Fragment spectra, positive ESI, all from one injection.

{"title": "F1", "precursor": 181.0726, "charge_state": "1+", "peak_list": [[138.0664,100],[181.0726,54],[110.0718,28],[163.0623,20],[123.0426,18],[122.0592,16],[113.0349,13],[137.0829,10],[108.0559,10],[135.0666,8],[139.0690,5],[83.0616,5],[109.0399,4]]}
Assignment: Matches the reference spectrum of Theobromine. Formula C7H8N4O2, ion [M+H]+, structure Cn1cnc2c1c(=O)[nH]c(=O)n2C. Observed at 0.5 min.
Assigned peaks: m/z 181.0726 C7H9N4O2+ (precursor); m/z 163.0623 C7H7N4O+ (loss of H2O); m/z 138.0664 C6H8N3O+ (loss of HNCO); m/z 137.0829 C6H9N4+ (loss of CO2); m/z 135.0666 C6H7N4+ (loss of CH2O2); m/z 123.0426 C5H5N3O+•; m/z 122.0592 C5H6N4+•; m/z 113.0349 C4H5N2O2+ (loss of C3H4N2); m/z 110.0718 C5H8N3+ (loss of C2HNO2); m/z 109.0399 C5H5N2O+ (loss of C2H4N2O); m/z 108.0559 C5H6N3+ (loss of C2H3NO2); m/z 83.0616 C4H7N2+ (loss of C3H2N2O2)

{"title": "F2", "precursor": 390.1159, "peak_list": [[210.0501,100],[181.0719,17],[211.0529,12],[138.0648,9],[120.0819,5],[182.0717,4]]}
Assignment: No annotation. Observed at 0.6 min.

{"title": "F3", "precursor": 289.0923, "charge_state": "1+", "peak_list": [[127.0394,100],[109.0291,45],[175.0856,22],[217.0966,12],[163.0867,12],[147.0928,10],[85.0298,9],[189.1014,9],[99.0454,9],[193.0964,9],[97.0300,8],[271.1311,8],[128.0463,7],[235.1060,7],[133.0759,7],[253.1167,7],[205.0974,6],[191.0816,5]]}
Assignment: The ion is C12H17O8+. Estimated probability 1.00. Observed at 0.3 min.
Assigned peaks: m/z 127.0394 C6H7O3+; m/z 109.0291 C6H5O2+; m/z 99.0454 C5H7O2+

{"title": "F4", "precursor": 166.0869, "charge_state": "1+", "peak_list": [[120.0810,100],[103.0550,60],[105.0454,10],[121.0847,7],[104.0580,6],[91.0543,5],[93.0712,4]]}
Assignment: Phenylalanine, C9H11NO2, [M+H]+, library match (level 2). SMILES NC(Cc1ccccc1)C(=O)O. Observed at 0.4 min.
Assigned peaks: m/z 120.0810 C8H10N+ phenylalanine immonium; m/z 103.0550 C8H7+ (loss of CH5NO2); m/z 93.0712 C7H9+ from *Cc1ccccc1; m/z 91.0543 C7H7+ benzyl/tropylium

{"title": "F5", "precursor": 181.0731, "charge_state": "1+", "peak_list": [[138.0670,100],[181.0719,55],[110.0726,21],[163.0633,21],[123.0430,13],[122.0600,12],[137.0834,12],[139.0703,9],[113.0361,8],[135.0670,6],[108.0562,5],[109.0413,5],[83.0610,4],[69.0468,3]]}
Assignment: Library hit: Theobromine; C7H8N4O2; [M+H]+; Cn1cnc2c1c(=O)[nH]c(=O)n2C. May be an in-source fragment of F2. Observed at 0.5 min.
Assigned peaks: m/z 181.0719 C7H9N4O2+ (precursor); m/z 138.0670 C6H8N3O+ (loss of HNCO); m/z 137.0834 C6H9N4+ (loss of CO2); m/z 135.0670 C6H7N4+ (loss of CH2O2); m/z 123.0430 C5H5N3O+•; m/z 113.0361 C4H5N2O2+ (loss of C3H4N2); m/z 110.0726 C5H8N3+ (loss of C2HNO2); m/z 108.0562 C5H6N3+ (loss of C2H3NO2); m/z 83.0610 C4H7N2+ (loss of C3H2N2O2)

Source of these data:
Source given for the study: food metagenome
Mass spectrometer: maXis
Extract: ethanol
Material: food and beverage
Method: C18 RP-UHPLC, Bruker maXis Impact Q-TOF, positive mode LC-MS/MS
Project: Global Foodomics dataset 3500
